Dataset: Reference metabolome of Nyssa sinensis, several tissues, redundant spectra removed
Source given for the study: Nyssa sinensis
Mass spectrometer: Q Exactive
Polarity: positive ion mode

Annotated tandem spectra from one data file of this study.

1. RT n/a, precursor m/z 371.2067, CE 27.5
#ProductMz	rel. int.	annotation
79.0550	45.5	C6H7+
81.0705	100.0	C6H9+
83.0862	51.6	C6H11+
93.0706	55.6	C7H9+
107.0862	51.2	C8H11+
109.0652	93.5	C7H9O+
121.1017	37.1	C9H13+
149.1327	51.6	C11H17+
167.1432	55.6	C11H19O+
191.1436	60.5	C13H19O+
Identity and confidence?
Composition C19H31O7+; not identified further. (p = 1.00)

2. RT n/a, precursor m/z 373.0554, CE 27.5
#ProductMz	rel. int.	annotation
257.0080	4.6
285.0038	7.1
297.0030	11.2
315.0138	15.0
315.0503	6.2	C16H11O7+ loss of C2H2O2
340.0218	7.3
343.0089	41.8
343.0453	4.3	C17H11O8+ loss of CH2O
358.0323	22.1	C17H10O9+•
373.0557	100.0	C18H13O9+ precursor
Which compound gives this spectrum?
Composition C18H13O9+; not identified further. (p = 1.00)

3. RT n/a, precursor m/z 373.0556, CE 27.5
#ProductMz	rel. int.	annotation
271.0236	7.4
287.0188	13.3
314.0418	19.6	C16H10O7+•
315.0137	14.0
329.0288	5.9	C16H9O8+ loss of C2H4O
330.0370	26.1	C16H10O8+•
343.0082	5.7
345.0605	19.4	C17H13O8+ loss of CO
358.0317	18.1	C17H10O9+•
373.0553	100.0	C18H13O9+ precursor
Identity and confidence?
Composition C18H13O9+; not identified further. (p = 0.97)

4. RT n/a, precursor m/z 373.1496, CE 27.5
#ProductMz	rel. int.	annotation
85.0291	46.9	C4H5O2+
97.0291	14.8	C5H5O2+
119.0497	15.7	C8H7O+
127.0393	17.3	C6H7O3+
147.0444	14.9	C9H7O2+
155.0343	20.4	C7H7O4+
170.0576	100.0	C8H10O4+•
179.0706	70.1	C10H11O3+
193.0861	46.1	C11H13O3+
211.0970	38.9	C11H15O4+
Best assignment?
Ion C17H25O9+, likely [M+H]+ of C17H24O9; structure open. Class: Organooxygen compounds. (p = 0.98)

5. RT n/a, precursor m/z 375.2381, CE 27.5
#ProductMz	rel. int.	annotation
69.0344	36.2	C4H5O+
69.0708	46.3	C5H9+
81.0707	28.0	C6H9+
85.0291	84.1	C4H5O2+
95.0862	44.7	C7H11+
97.0291	27.0	C5H5O2+
121.1015	37.0	C9H13+
177.1641	100.0	C13H21+
195.1747	39.7	C13H23O+
213.1853	49.7	C13H25O2+
What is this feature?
Composition C19H35O7+; not identified further. (p = 1.00)

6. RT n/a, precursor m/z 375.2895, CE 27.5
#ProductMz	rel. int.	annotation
55.0551	100.0	C4H7+
67.0551	17.8	C5H7+
79.0550	29.8	C6H7+
81.0706	91.2	C6H9+
83.0863	48.9	C6H11+
93.0705	19.4	C7H9+
109.0652	41.2	C7H9O+
119.0858	18.8	C9H11+
133.1013	17.2	C10H13+
275.2007	70.6	C18H27O2+
Best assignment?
Composition C24H39O3+; not identified further. (p = 0.99)

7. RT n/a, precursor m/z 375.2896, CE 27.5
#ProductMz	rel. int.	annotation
55.0188	26.1	C3H3O+
55.0551	100.0	C4H7+
67.0551	23.5	C5H7+
79.0550	28.3	C6H7+
81.0707	43.5	C6H9+
83.0862	43.0	C6H11+
91.0549	24.7	C7H7+
97.0654	52.2	C6H9O+
105.0704	40.2	C8H9+
275.2008	76.7	C18H27O2+
What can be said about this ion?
Composition C24H39O3+; not identified further. (p = 0.99)

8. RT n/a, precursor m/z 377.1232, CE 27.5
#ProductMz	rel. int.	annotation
70.0772	15.7
70.0813	24.5
97.0290	10.3	C5H5O2+
127.0393	100.0	C6H7O3+
135.0444	11.7	C8H7O2+
137.0596	14.0	C8H9O2+
145.0281	10.5	C9H5O2+
163.0390	75.2	C9H7O3+
179.0712	17.3	C10H11O3+
197.0810	88.9	C10H13O4+
What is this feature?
Ion C19H21O8+, likely [M+H]+ of C19H20O8; structure open. (p = 0.81).
Ranked candidates for C19H20O8 [M+H]+: CCC1C(O)OC=C2C(=O)OC(OC(=O)C=Cc3ccc(O)c(O)c3)CC21 (in silico), p=0.11; not listed, p=0.89

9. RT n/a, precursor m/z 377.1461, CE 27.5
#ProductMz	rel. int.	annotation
57.0345	8.6	C3H5O+
69.0344	12.7	C4H5O+
81.0344	4.4	C5H5O+
99.0446	4.7	C5H7O2+
137.0600	5.0
172.0872	33.2	C10H10N3+
198.0663	6.1	C11H8N3O+
216.0770	16.6	C11H10N3O2+
243.0880	76.1	C12H11N4O2+ (*n1c2nc(=O)[nH]c(=O)c-2nc2cc(C)c(C)cc21)
377.1459	100.0	C17H21N4O6+ precursor
Which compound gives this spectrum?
[M+H]+ of Riboflavin (C17H20N4O6); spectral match. Cc1cc2nc3c(=O)[nH]c(=O)nc-3n(CC(O)C(O)C(O)CO)c2cc1C

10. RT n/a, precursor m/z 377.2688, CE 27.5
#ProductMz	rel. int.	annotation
55.0551	54.5	C4H7+
67.0551	25.9	C5H7+
79.0550	50.2	C6H7+
81.0706	100.0	C6H9+
95.0861	24.4	C7H11+
97.1017	35.4	C7H13+
107.0860	24.5	C8H11+
109.0652	39.0	C7H9O+
125.0963	24.7	C8H13O+
359.2580	97.0	C23H35O3+ loss of H2O
Which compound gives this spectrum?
Composition C23H37O4+; not identified further. (p = 1.00)

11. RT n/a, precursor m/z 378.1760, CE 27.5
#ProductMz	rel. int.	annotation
91.0549	30.7	C7H7+
93.0705	32.7	C7H9+
95.0496	4.1	C6H7O+
107.0862	6.8	C8H11+
124.0396	16.0
135.0809	5.1	C9H11O+
153.0910	6.5	C9H13O2+
163.0755	5.0	C10H11O2+
181.0860	100.0	C10H13O3+
199.0972	5.5	C10H15O4+
Annotation?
Ion C16H28NO9+, likely [M+NH4]+ of C16H24O9; structure open. (p = 0.98).
Ranked candidates for C16H24O9 [M+NH4]+: CC1CCC2C(C(=O)OC3OC(CO)C(O)C(O)C3O)=COC(O)C12, p=0.08; Deoxyloganic acid (Not validated), CC1CCC2C(C(=O)O)=COC(OC3OC(CO)C(O)C(O)C3O)C12, p=0.07; not listed, p=0.85

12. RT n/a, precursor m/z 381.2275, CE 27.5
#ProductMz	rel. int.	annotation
81.0706	100.0	C6H9+
85.0291	90.2	C4H5O2+
93.0705	58.8	C7H9+
95.0862	48.9	C7H11+
105.0704	90.3	C8H9+
107.0861	93.9	C8H11+
121.1015	59.6	C9H13+
145.1013	85.3	C11H13+
159.1172	76.0	C12H15+
201.1640	75.9	C15H21+
Which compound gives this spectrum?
Composition C21H33O6+; not identified further. (p = 0.93)

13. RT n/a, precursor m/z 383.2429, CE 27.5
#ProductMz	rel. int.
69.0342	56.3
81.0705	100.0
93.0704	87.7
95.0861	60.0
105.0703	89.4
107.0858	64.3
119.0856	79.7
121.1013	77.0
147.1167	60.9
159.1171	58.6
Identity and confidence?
Unknown.

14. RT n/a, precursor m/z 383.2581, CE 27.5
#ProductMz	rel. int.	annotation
67.0551	43.8	C5H7+
91.0548	50.3	C7H7+
93.0705	100.0	C7H9+
105.0704	83.1	C8H9+
119.0859	50.4	C9H11+
121.1016	53.1	C9H13+
157.1013	38.6	C12H13+
165.0911	44.1
221.1535	78.7
383.2588	74.4	C25H35O3+ precursor
Identity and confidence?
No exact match. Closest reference: 5-[2-(furan-3-yl)ethyl]-8-hydroxy-5,6,8a-trimethyl-3,4,4a,6,7,8-hexahydronaphthalene-1-carboxylic acid, CC1CC(O)C2(C)C(C(=O)O)=CCCC2C1(C)CCc1ccoc1 ([M+H-H2O]+ 315.1955), shifted by +68.0626 (+C5H8). That gives C25H35O3+. The scaffold is a hypothesis.

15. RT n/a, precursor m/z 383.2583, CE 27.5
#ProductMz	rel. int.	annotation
91.0548	43.9	C7H7+
93.0705	100.0	C7H9+
95.0860	40.0	C7H11+
105.0704	72.0	C8H9+
119.0858	53.8	C9H11+
145.1014	39.7	C11H13+
151.0755	40.1
165.0913	43.6
221.1536	75.6
383.2576	60.7	C25H35O3+ precursor
What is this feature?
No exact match. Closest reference: 5-[2-(furan-3-yl)ethyl]-8-hydroxy-5,6,8a-trimethyl-3,4,4a,6,7,8-hexahydronaphthalene-1-carboxylic acid, CC1CC(O)C2(C)C(C(=O)O)=CCCC2C1(C)CCc1ccoc1 ([M+H-H2O]+ 315.1955), shifted by +68.0626 (+C5H8). Ion formula C25H35O3+. The scaffold is a hypothesis.

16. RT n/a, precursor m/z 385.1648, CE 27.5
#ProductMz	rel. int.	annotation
79.0550	14.0	C6H7+
107.0496	34.6	C7H7O+
167.0705	100.0	C9H11O3+
267.0652	14.4	C16H11O4+
282.0887	33.2	C17H14O4+•
293.1171	19.8	C19H17O3+ loss of C3H8O3
310.0833	17.3	C18H14O5+•
343.1176	60.1	C19H19O6+ loss of C3H6
353.1387	31.2	C21H21O5+ loss of CH4O
385.1651	73.0	C22H25O6+ precursor
What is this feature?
Composition C22H25O6+; not identified further. (p = 0.99)

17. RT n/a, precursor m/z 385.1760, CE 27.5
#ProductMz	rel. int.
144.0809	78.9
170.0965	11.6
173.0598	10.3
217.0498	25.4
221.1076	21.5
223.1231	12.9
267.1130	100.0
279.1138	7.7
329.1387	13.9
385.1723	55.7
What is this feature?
No confident match or formula.

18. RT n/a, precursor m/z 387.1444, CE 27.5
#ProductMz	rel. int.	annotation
122.0366	9.2
137.0599	100.0	C8H9O2+
151.0394	8.8	C8H7O3+
160.0759	5.6
167.0706	22.8	C9H11O3+
181.0498	20.7	C9H9O4+
191.0702	6.8	C11H11O3+
357.1335	11.3	C20H21O6+ loss of CH2O
369.1792	8.3
387.1441	27.4	C21H23O7+ precursor
What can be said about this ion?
Composition C21H23O7+; not identified further. (p = 1.00)

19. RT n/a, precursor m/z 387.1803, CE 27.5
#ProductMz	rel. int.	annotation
79.0549	15.5	C6H7+
107.0496	35.0	C7H7O+
121.0651	16.1	C8H9O+
145.1013	19.2	C11H13+
158.0728	23.4	C11H10O+•
167.0704	91.6	C9H11O3+
173.0963	32.5	C12H13O+
181.0860	100.0	C10H13O3+
201.0911	58.7	C13H13O2+
233.1172	42.3	C14H17O3+
Which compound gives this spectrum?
Level 2: Fragransin B2 | C22H28O7 | [M+H-H2O]+ | COc1cc(C2OC(c3cc(OC)c(O)c(OC)c3)C(C)C2C)cc(OC)c1O

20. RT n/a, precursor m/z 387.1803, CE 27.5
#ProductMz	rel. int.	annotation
107.0496	27.9	C7H7O+
137.0599	71.3	C8H9O2+
158.0728	19.3	C11H10O+•
160.0759	28.6
167.0705	100.0	C9H11O3+
173.0963	30.6	C12H13O+
181.0860	87.3	C10H13O3+
201.0909	55.1	C13H13O2+
233.1175	40.8	C14H17O3+
369.1810	31.0
Annotation?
Composition C22H27O6+; not identified further. Class: Furanoid lignans. (p = 1.00)
